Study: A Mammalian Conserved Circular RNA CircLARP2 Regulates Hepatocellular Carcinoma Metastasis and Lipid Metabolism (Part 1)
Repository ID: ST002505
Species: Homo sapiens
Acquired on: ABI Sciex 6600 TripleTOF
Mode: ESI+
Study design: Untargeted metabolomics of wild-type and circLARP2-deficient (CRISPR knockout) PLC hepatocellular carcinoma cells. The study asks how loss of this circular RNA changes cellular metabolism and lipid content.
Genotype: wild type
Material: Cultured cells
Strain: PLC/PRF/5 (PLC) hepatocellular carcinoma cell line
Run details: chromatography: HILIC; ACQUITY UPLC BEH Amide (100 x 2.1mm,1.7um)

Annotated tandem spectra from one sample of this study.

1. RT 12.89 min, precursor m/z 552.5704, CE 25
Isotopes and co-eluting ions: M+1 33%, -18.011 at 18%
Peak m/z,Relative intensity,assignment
83.0859,3,
95.0859,3,
97.1016,4,C7H13+
268.2992,100,C18H38N+
284.2941,29,C18H38NO+
286.3097,20,C18H40NO+
440.2072,4,
496.2686,9,
534.5599,56,C36H72NO+ loss of H2O
552.5742,18,C36H74NO2+ (precursor)
Annotation: C36H74NO2+; most likely C36H73NO2 as [M+H]+. No structure assigned. Confidence 0.96.
Chance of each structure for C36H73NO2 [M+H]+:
N-[(2S,3R)-3-hydroxyoctadecan-2-yl]octadecanamide, CCCCCCCCCCCCCCCCCC(=O)NC(C)C(O)CCCCCCCCCCCCCCC, p=0.30
N-(12-hydroxyoctadecyl)octadecanamide, CCCCCCCCCCCCCCCCCC(=O)NCCCCCCCCCCCC(O)CCCCCC, p=0.04
none of these, p=0.66

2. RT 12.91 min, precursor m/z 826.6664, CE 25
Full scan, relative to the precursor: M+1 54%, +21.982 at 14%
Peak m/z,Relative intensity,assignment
86.0967,4,C5H12N+
184.0728,100,C5H15NO4P+
767.5518,3,
826.6681,7,C48H93NO7P+ (precursor)
Annotation: ether phosphatidylcholine; PC O-40:3; C48H92NO7P; [M+H]+. Only the total of carbons and double bonds is known.

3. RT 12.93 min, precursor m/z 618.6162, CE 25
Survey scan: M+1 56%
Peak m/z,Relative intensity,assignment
250.2524,12,C17H32N+
252.2681,10,C17H34N+
264.2679,100,C18H34N+
278.2839,2,
282.2785,16,C18H36NO+
354.3723,3,
600.6066,5,C41H78NO+ loss of H2O
618.6159,19,C41H80NO2+ (precursor)
Annotation: The ion is C41H80NO2+. Confidence 1.00.

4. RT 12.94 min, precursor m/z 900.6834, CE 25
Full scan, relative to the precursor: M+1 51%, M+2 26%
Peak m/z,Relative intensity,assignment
86.0968,5,C5H12N+
184.0729,100,C5H15NO4P+
900.6770,8,C54H95NO7P+ (precursor)
Annotation: The ion is C54H95NO7P+. Confidence 0.93.

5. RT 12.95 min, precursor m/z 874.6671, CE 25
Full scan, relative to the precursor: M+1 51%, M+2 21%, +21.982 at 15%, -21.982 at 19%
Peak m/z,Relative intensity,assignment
86.0967,4,C5H12N+
184.0728,100,C5H15NO4P+
874.6660,7,C52H93NO7P+ (precursor)
Annotation: ether phosphatidylcholine; PC O-44:7; C52H92NO7P; [M+H]+.

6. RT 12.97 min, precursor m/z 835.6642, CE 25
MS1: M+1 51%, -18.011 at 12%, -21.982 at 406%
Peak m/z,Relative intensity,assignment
86.0968,14,C5H12N+
146.9815,10,C2H5NaO4P+
652.5987,100,C42H79NNaO2+
776.5909,75,C44H84NNaO6P+ loss of C3H9N
835.6645,38,C47H93N2NaO6P+ (precursor)
Annotation: [M+Na]+ of SM 42:2;O2, C47H93N2O6P. Confidence 0.96.

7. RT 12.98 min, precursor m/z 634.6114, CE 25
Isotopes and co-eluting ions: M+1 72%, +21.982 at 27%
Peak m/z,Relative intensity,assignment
81.0703,34,C6H9+
83.0859,31,C6H11+
95.0858,50,C7H11+
97.1014,34,C7H13+
109.1013,32,C8H13+
250.2525,82,C17H32N+
266.2475,34,C17H32NO+
268.2629,99,C17H34NO+
286.2732,64,
616.6017,100,C41H78NO2+ loss of H2O
Annotation: [M+H]+ of Cer 41:2;O2, C41H79NO3. Confidence 0.92.

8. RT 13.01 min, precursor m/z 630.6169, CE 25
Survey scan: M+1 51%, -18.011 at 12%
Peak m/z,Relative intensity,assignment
252.2680,10,C17H34N+
262.2524,6,C18H32N+
264.2679,100,C18H34N+
282.2785,17,C18H36NO+
612.6062,11,
630.6208,18,C42H80NO2+ (precursor)
Annotation: The ion is C42H80NO2+. Confidence 1.00.

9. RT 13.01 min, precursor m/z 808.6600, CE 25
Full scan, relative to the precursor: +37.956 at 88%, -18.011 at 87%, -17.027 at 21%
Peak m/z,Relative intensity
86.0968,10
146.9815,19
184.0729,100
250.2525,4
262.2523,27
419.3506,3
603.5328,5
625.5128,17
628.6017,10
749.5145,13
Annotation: No annotation.

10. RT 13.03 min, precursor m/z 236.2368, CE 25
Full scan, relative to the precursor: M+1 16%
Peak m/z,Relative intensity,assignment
82.0654,2,C5H8N+
104.0703,1,
218.1969,1,
236.2366,100,C16H30N+ (precursor)
Annotation: The ion is C16H30N+. Confidence 0.96.

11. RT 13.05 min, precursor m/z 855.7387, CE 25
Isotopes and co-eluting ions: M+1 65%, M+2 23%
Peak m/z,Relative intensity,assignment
184.0730,16,C9H12O4+•
252.2679,7,C17H34N+
264.2680,100,C18H34N+
265.2720,4,
282.2787,9,C18H36NO+
612.6068,13,
630.6170,26,C42H80NO2+
631.6207,3,
792.6702,24,C48H90NO7+ loss of C2H9NO
793.6760,4,
Annotation: C50H99N2O8+; most likely C50H95NO8 as [M+NH4]+. No structure assigned. Confidence 0.91.

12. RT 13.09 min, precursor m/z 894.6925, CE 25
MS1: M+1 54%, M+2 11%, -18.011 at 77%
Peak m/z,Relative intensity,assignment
86.0968,4,
184.0729,100,C5H15NO4P+
430.3348,7,
448.3453,5,
490.3555,18,
Annotation: phosphatidylcholine; PC 44:4; C52H96NO8P; [M+H]+. Only the total of carbons and double bonds is known.

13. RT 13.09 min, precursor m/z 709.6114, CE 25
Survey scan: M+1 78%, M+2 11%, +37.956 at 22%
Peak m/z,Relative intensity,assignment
81.0703,21,C6H9+
83.0859,16,C6H11+
91.0546,17,C7H7+
95.0858,27,C7H11+
97.1014,15,C7H13+
119.0855,18,C9H11+
203.1792,17,C15H23+
349.3462,16,C24H45O+
423.3824,78,C27H51O3+
709.6128,100,C47H81O4+ (precursor)
Annotation: The ion is best explained as C47H81O4+.

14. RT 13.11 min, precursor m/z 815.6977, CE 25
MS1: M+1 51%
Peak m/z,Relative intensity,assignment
86.0968,3,
184.0729,100,C5H15NO4P+
Annotation: C47H96N2O6P+; most likely C47H95N2O6P as [M+H]+. No structure assigned. Confidence 0.95.

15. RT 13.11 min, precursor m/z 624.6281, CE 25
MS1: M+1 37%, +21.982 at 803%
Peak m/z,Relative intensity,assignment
95.0858,3,
264.2681,4,
265.2716,6,
266.2834,17,
284.2943,29,C18H38NO+
302.3047,7,C18H40NO2+
340.3568,14,C22H46NO+
588.6044,6,
606.6169,100,C40H80NO2+ loss of H2O
624.6299,8,C40H82NO3+ (precursor)
Annotation: The ion is C40H82NO3+. Confidence 1.00.

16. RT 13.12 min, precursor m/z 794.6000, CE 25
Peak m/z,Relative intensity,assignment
184.0729,7,
252.2681,10,C17H34N+
264.2680,100,C18H34N+
265.2713,88,
266.2749,25,
282.2786,8,C18H36NO+
283.2823,7,
614.6145,15,
616.6298,8,
632.6242,9,
Annotation: [M+Na]+ of PC O-36:2, C44H86NO7P. This ion alone may not settle the call. Confidence 0.91.

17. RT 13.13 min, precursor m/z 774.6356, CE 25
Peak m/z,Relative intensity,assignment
81.0703,3,
83.0859,3,
86.0968,3,
95.0858,5,C7H11+
97.1014,3,
109.1013,3,
184.0729,100,C5H15NO4P+
265.2526,3,
633.5801,97,C41H77O4+
774.6362,6,C44H89NO7P+ (precursor)
Annotation: C44H89NO7P+; most likely C44H88NO7P as [M+H]+. No structure assigned. Confidence 0.96.

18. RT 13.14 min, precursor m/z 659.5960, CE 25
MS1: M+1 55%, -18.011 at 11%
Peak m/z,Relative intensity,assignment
81.0703,12,C6H9+
83.0859,12,C6H11+
95.0858,16,C7H11+
97.1014,11,C7H13+
109.1013,10,C8H13+
111.1170,6,C8H15+
121.1012,8,C9H13+
135.1167,8,C10H15+
321.3149,6,C22H41O+
659.5956,100,C43H79O4+ (precursor)
Annotation: The ion is C43H79O4+. Likely class: Glycerolipids. Confidence 0.99.

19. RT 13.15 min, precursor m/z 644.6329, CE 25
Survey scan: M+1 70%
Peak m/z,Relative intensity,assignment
252.2681,10,C17H34N+
262.2523,6,C18H32N+
264.2680,100,C18H34N+
266.2838,4,
278.2837,36,C19H36N+
282.2787,16,C18H36NO+
292.2990,4,
296.2939,6,
614.6224,3,
626.6219,7,C43H80NO+ loss of H2O
Annotation: The ion is C43H82NO2+. Confidence 0.99.

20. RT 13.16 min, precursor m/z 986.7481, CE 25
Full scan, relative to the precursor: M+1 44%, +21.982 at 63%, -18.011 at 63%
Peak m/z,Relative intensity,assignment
252.2682,9,C17H34N+
262.2522,4,C18H32N+
264.2680,100,C18H34N+
278.2838,35,C19H36N+
282.2785,13,C18H36NO+
292.2987,5,
614.6229,5,C42H80NO+
626.6223,19,C43H80NO+
644.6329,55,C43H82NO2+
968.7370,13,
Annotation: C55H104NO13+; most likely C55H103NO13 as [M+H]+. No structure assigned. Likely class: Sphingolipids. Confidence 0.99.

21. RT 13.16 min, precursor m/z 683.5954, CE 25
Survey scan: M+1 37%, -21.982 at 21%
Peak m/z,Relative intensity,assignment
81.0703,18,C6H9+
85.1015,13,C6H13+
91.0544,15,C7H7+
95.0858,24,C7H11+
109.1013,14,C8H13+
119.0855,16,C9H11+
133.1009,12,C10H13+
203.1790,16,C15H23+
397.3667,100,C25H49O3+
683.5962,92,C45H79O4+ (precursor)
Annotation: The ion is best explained as C45H79O4+.

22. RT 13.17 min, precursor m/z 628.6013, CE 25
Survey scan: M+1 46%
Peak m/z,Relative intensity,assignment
250.2526,9,C17H32N+
262.2522,100,C18H32N+
264.2680,12,C18H34N+
280.2628,15,C18H34NO+
610.5906,5,
628.6010,14,C42H78NO2+ (precursor)
Annotation: C42H78NO2+; most likely C42H79NO3 as [M+H-H2O]+. No structure assigned. Confidence 1.00.

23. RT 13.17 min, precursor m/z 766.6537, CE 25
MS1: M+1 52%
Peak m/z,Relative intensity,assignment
236.2366,5,C16H30N+
252.2680,10,C17H34N+
264.2679,100,C18H34N+
282.2785,7,C18H36NO+
340.3570,3,
574.5925,2,
586.5911,8,C40H76NO+
588.6072,5,C40H78NO+
604.6014,5,C40H78NO2+
766.6542,15,C46H88NO7+ (precursor)
Annotation: C46H88NO7+; most likely C46H89NO8 as [M+H-H2O]+. No structure assigned. Likely class: Sphingolipids. Confidence 0.99.

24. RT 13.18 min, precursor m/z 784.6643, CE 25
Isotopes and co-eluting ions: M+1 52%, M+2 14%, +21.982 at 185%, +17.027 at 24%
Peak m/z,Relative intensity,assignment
184.0730,6,
236.2369,8,C16H30N+
252.2679,9,C17H34N+
264.2680,100,C18H34N+
282.2786,10,C18H36NO+
574.5919,3,
586.5919,9,C40H76NO+
588.6048,3,
604.6009,20,
766.6548,12,C46H88NO7+ loss of H2O
Annotation: Level 3: HexCer 18:1;O2/22:0 | C46H89NO8 | [M+H]+.

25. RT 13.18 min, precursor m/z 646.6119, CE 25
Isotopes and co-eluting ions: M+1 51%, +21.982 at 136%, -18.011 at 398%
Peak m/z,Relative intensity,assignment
250.2525,9,C17H32N+
262.2523,100,C18H32N+
264.2680,15,C18H34N+
280.2629,14,C18H34NO+
282.2796,2,
610.5920,5,C42H76NO+ loss of 2 H2O
628.6020,13,C42H78NO2+ loss of H2O
Annotation: [M+H]+ of Cer 42:3;O2, C42H79NO3. Confidence 0.98.

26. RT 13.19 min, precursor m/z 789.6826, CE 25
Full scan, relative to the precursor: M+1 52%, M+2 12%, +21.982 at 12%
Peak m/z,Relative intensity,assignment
86.0967,3,
184.0729,100,C5H15NO4P+
Annotation: C45H94N2O6P+; most likely C45H93N2O6P as [M+H]+. No structure assigned. Likely class: Sphingolipids. Confidence 0.97.

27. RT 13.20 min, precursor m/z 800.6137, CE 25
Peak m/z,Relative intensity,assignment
86.0968,3,
184.0730,100,C5H15NO4P+
659.5964,11,C43H79O4+
Annotation: The ion is C45H87NO8P+. Confidence 0.98.

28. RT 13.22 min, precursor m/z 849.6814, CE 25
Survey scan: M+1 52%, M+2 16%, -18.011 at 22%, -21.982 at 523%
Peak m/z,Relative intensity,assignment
86.0957,14,C5H12N+
146.9815,13,C2H5NaO4P+
184.0730,5,
626.6229,2,
666.6145,100,C43H81NNaO2+
790.6060,76,
849.6770,44,C48H95N2NaO6P+ (precursor)
Annotation: [M+Na]+ of SM 43:2;O2, C48H95N2O6P. Confidence 0.98.

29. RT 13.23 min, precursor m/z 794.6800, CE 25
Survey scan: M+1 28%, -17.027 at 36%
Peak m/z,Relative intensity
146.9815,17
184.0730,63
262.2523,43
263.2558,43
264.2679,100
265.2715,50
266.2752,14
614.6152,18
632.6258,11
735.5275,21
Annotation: No confident match or formula.

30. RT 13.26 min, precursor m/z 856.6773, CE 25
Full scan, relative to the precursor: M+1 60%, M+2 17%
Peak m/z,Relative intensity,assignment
86.0968,4,
184.0728,100,C5H15NO4P+
856.6783,7,C49H95NO8P+ (precursor)
Annotation: C49H95NO8P+; most likely C49H94NO8P as [M+H]+. No structure assigned. Likely class: Glycerophospholipids. Confidence 0.99.

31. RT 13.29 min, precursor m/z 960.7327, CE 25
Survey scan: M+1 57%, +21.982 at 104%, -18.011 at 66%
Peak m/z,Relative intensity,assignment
250.2524,20,C17H32N+
252.2682,8,C17H34N+
264.2680,100,C18H34N+
268.2626,3,
282.2787,11,C18H36NO+
588.6081,3,
600.6068,14,C41H78NO+
602.6218,3,
618.6171,48,C41H80NO2+
942.7221,13,C53H100NO12+ loss of H2O
Annotation: C53H102NO13+; most likely C53H101NO13 as [M+H]+. No structure assigned. Confidence 1.00.

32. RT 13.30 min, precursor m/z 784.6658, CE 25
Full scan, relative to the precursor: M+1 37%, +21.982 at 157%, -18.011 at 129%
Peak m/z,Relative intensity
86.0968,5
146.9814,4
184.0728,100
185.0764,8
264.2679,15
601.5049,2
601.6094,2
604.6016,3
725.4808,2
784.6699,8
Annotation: Not annotated.

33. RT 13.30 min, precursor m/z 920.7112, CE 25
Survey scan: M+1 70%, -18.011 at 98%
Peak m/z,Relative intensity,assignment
86.0968,5,C5H12N+
184.0729,100,C5H15NO4P+
920.7127,7,C54H99NO8P+ (precursor)
Annotation: phosphatidylcholine; PC 46:5; C54H98NO8P; [M+H]+.

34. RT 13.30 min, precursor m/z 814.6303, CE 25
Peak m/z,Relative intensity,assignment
86.0968,3,
184.0729,100,C5H15NO4P+
185.0765,9,
Annotation: C46H89NO8P+; most likely C46H88NO8P as [M+H]+. No structure assigned. Confidence 1.00.

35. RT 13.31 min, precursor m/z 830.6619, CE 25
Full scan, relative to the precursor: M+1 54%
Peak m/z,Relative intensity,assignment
86.0968,4,
184.0729,100,C5H15NO4P+
185.0765,4,
186.0776,3,
830.6636,5,C47H93NO8P+ (precursor)
Annotation: Fragments are those of a phosphatidylcholine. Mass fits PC 39:1, C47H92NO8P, as [M+H]+.

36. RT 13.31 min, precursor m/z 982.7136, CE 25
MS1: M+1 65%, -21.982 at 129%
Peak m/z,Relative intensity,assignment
264.2679,1,C18H34N+
292.2991,1,C20H38N+
820.6623,1,C47H91NNaO8+
982.7137,100,C53H101NNaO13+ (precursor)
Annotation: [M+Na]+ of Hex2Cer 41:1;O2, C53H101NO13. This ion alone may not settle the call. Confidence 0.93.

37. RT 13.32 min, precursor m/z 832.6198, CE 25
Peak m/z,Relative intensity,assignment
184.0730,100,C5H15NO4P+
185.0767,18,
385.2727,72,C18H42O6P+
448.3540,26,C24H51NO4P+
Annotation: The ion is C49H87NO7P+. Confidence 0.96.

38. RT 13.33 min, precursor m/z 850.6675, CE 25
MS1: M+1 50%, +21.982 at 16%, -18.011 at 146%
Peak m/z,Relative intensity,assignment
86.0968,7,C5H12N+
146.9816,4,
184.0729,100,C5H15NO4P+
666.6157,3,
667.6181,21,C49H79+
791.6077,19,
850.6742,18,C50H93NO7P+ (precursor)
Annotation: [M+H]+ of PC O-42:5, C50H92NO7P. Confidence 0.95.
